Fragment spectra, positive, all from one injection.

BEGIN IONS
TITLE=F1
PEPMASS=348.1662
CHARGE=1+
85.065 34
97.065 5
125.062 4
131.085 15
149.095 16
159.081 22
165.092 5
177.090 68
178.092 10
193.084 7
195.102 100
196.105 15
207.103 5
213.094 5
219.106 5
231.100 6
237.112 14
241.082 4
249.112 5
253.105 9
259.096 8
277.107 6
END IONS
Likely formula C15H22O8 ([M+NH4]+, ion C15H26NO8+). Confidence 0.91. Eluted at 3.1 min.
Fragment ions: m/z 277.107 C15H17O5+; m/z 259.096 C15H15O4+; m/z 253.105 C13H17O5+; m/z 249.112 C14H17O4+; m/z 237.112 C13H17O4+; m/z 231.100 C14H15O3+; m/z 207.103 C12H15O3+; m/z 195.102 C11H15O3+; m/z 177.090 C11H13O2+; m/z 165.092 C10H13O2+; m/z 159.081 C11H11O+; m/z 149.095 C10H13O+; m/z 131.085 C10H11+; m/z 97.065 C6H9O+; m/z 85.065 C5H9O+

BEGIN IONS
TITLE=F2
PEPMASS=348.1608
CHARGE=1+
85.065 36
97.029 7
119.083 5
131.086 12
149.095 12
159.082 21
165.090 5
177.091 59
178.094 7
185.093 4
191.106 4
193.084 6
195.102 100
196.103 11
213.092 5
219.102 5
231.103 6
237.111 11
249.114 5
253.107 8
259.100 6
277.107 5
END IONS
Likely formula C15H22O8 ([M+NH4]+, ion C15H26NO8+). Confidence 0.91. Eluted at 3.2 min.
Fragment ions: m/z 277.107 C15H17O5+; m/z 253.107 C13H17O5+; m/z 249.114 C14H17O4+; m/z 237.111 C13H17O4+; m/z 231.103 C14H15O3+; m/z 219.102 C13H15O3+; m/z 213.092 C14H13O2+; m/z 195.102 C11H15O3+; m/z 191.106 C12H15O2+; m/z 177.091 C11H13O2+; m/z 165.090 C10H13O2+; m/z 159.082 C11H11O+; m/z 149.095 C10H13O+; m/z 131.086 C10H11+; m/z 97.029 C5H5O2+; m/z 85.065 C5H9O+

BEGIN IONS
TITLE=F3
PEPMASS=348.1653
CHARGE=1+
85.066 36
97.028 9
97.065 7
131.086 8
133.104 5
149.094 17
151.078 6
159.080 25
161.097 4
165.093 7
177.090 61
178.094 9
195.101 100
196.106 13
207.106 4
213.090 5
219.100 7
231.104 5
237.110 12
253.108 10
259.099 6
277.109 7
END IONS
Likely formula C15H22O8 ([M+NH4]+, ion C15H26NO8+). Confidence 0.91. Eluted at 3.2 min.
Fragment ions: m/z 277.109 C15H17O5+; m/z 259.099 C15H15O4+; m/z 253.108 C13H17O5+; m/z 237.110 C13H17O4+; m/z 231.104 C14H15O3+; m/z 219.100 C13H15O3+; m/z 213.090 C14H13O2+; m/z 195.101 C11H15O3+; m/z 177.090 C11H13O2+; m/z 161.097 C11H13O+; m/z 159.080 C11H11O+; m/z 149.094 C10H13O+; m/z 131.086 C10H11+; m/z 97.065 C6H9O+; m/z 97.028 C5H5O2+; m/z 85.066 C5H9O+

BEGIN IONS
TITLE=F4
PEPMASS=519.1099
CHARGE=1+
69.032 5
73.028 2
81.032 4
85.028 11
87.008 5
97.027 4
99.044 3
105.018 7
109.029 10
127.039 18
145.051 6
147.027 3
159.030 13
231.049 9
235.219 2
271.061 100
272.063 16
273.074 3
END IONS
Ion formula C24H23O13+; adduct and structure open. Confidence 0.99. Eluted at 8.0 min.
Fragment ions: m/z 271.061 C15H11O5+; m/z 231.049 C9H11O7+; m/z 159.030 C6H7O5+; m/z 145.051 C6H9O4+; m/z 127.039 C6H7O3+; m/z 109.029 C6H5O2+; m/z 105.018 C3H5O4+; m/z 87.008 C3H3O3+; m/z 85.028 C4H5O2+; m/z 69.032 C4H5O+

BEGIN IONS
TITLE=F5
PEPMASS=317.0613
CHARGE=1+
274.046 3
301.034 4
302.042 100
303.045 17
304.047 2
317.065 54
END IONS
Ion formula C16H13O7+; adduct and structure open. Confidence 1.00. Eluted at 8.6 min.

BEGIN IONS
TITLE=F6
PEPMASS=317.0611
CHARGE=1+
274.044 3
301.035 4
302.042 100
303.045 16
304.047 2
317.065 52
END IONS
Ion formula C16H13O7+; adduct and structure open. Confidence 1.00. Eluted at 8.6 min.

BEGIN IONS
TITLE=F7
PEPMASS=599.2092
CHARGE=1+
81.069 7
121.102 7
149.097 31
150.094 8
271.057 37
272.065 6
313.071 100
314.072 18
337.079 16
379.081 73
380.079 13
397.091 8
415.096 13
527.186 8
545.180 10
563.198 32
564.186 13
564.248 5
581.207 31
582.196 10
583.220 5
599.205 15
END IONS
Likely formula C31H34O12 ([M+H]+, ion C31H35O12+). Confidence 0.91. Eluted at 9.2 min.
Chance of each structure for C31H34O12 [M+H]+: C=CC(C)(O)CCC=C(C)C(=O)OCC1OC(c2c(O)cc3oc(-c4ccc(O)cc4)cc(=O)c3c2O)C(O)C(O)C1O: 31%; C=CC(C)(O)CCC=C(C)C(=O)OCC1OC(c2c(O)cc(O)c3c(=O)cc(-c4ccc(O)cc4)oc23)C(O)C(O)C1O: 25%; something else: 44%
Fragment ions: m/z 599.205 C31H35O12+ (precursor); m/z 581.207 C31H33O11+; m/z 545.180 C31H29O9+; m/z 527.186 C28H31O10+; m/z 397.091 C21H17O8+; m/z 379.081 C21H15O7+; m/z 337.079 C12H17O11+; m/z 313.071 C17H13O6+; m/z 271.057 C15H11O5+; m/z 149.097 C10H13O+; m/z 121.102 C9H13+; m/z 81.069 C6H9+

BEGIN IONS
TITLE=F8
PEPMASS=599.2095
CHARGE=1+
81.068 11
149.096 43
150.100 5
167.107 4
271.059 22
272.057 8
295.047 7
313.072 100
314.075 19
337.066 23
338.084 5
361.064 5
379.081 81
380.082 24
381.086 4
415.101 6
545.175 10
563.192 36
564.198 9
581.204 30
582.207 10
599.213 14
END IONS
Likely formula C31H34O12 ([M+H]+, ion C31H35O12+). Confidence 0.92. Eluted at 9.2 min.
Chance of each structure for C31H34O12 [M+H]+: C=CC(C)(O)CCC=C(C)C(=O)OCC1OC(c2c(O)cc3oc(-c4ccc(O)cc4)cc(=O)c3c2O)C(O)C(O)C1O: 31%; C=CC(C)(O)CCC=C(C)C(=O)OCC1OC(c2c(O)cc(O)c3c(=O)cc(-c4ccc(O)cc4)oc23)C(O)C(O)C1O: 25%; something else: 44%
Fragment ions: m/z 599.213 C31H35O12+ (precursor); m/z 581.204 C31H33O11+; m/z 563.192 C31H31O10+; m/z 545.175 C31H29O9+; m/z 415.101 C21H19O9+; m/z 379.081 C21H15O7+; m/z 337.066 C19H13O6+; m/z 313.072 C17H13O6+; m/z 295.047 C13H11O8+; m/z 271.059 C15H11O5+; m/z 167.107 C10H15O2+; m/z 149.096 C10H13O+; m/z 81.068 C6H9+

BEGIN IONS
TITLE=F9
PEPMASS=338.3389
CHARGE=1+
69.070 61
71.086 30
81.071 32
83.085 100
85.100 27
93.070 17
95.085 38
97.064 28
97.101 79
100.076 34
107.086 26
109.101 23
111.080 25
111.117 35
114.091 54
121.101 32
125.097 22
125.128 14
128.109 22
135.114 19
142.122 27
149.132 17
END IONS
Likely formula C22H43NO ([M+H]+, ion C22H44NO+). Class: Fatty Acyls. Confidence 0.94. Eluted at 23.7 min.
Fragment ions: m/z 149.132 C11H17+; m/z 142.122 C8H16NO+; m/z 128.109 C7H14NO+; m/z 125.097 C8H13O+; m/z 121.101 C9H13+; m/z 114.091 C6H12NO+; m/z 111.117 C8H15+; m/z 111.080 C7H11O+; m/z 109.101 C8H13+; m/z 107.086 C8H11+; m/z 100.076 C5H10NO+; m/z 97.101 C7H13+; m/z 97.064 C6H9O+; m/z 95.085 C7H11+; m/z 93.070 C7H9+; m/z 85.100 C6H13+; m/z 83.085 C6H11+; m/z 81.071 C6H9+; m/z 71.086 C5H11+; m/z 69.070 C5H9+

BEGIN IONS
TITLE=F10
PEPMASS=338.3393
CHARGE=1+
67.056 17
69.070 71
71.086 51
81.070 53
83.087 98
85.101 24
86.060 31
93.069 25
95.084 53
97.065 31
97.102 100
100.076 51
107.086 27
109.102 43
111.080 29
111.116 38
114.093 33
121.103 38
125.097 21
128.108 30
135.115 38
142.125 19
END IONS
Likely formula C22H43NO ([M+H]+, ion C22H44NO+). Class: Fatty Acyls. Confidence 0.94. Eluted at 23.8 min.
Fragment ions: m/z 135.115 C10H15+; m/z 128.108 C7H14NO+; m/z 125.097 C8H13O+; m/z 121.103 C9H13+; m/z 114.093 C6H12NO+; m/z 111.116 C8H15+; m/z 111.080 C7H11O+; m/z 109.102 C8H13+; m/z 107.086 C8H11+; m/z 100.076 C5H10NO+; m/z 97.102 C7H13+; m/z 97.065 C6H9O+; m/z 95.084 C7H11+; m/z 93.069 C7H9+; m/z 86.060 C4H8NO+; m/z 85.101 C6H13+; m/z 83.087 C6H11+; m/z 81.070 C6H9+; m/z 71.086 C5H11+; m/z 69.070 C5H9+; m/z 67.056 C5H7+

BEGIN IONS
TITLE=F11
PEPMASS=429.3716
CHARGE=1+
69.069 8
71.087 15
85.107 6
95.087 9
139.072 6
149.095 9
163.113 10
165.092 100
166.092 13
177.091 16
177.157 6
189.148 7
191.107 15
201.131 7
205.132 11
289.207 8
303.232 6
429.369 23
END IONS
Ion formula C29H49O2+; adduct and structure open. Confidence 0.98. Eluted at 25.6 min.
Chance of each structure for C29H48O2 [M+H]+: Cc1c(C)c2c(c(C)c1O)CCC(C)(C=CCC(C)CCCC(C)CCCC(C)C)O2: 26%; something else: 74%
Fragment ions: m/z 429.369 C29H49O2+ (precursor); m/z 303.232 C20H31O2+; m/z 191.107 C12H15O2+; m/z 177.091 C11H13O2+; m/z 165.092 C10H13O2+; m/z 163.113 C11H15O+; m/z 149.095 C10H13O+; m/z 95.087 C7H11+; m/z 71.087 C5H11+; m/z 69.069 C5H9+

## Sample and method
Sample origin: Eremophila saligna
Instrument: micrOTOF-Q II
Preparation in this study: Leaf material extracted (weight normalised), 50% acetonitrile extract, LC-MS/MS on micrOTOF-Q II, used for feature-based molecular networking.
Study design: Leaf extracts of 291 species and subspecies of the plant tribe Myoporeae, mainly Eremophila, were profiled by untargeted LC-MS/MS to build a molecular network of chemical diversity. Samples are grouped by phylogenetic clade, leaf traits, pollination, distribution and traditional use. Pooled QC samples are included.
Material: leaf extract
Setting: eremean
Phylogenetic clade: ag
Project: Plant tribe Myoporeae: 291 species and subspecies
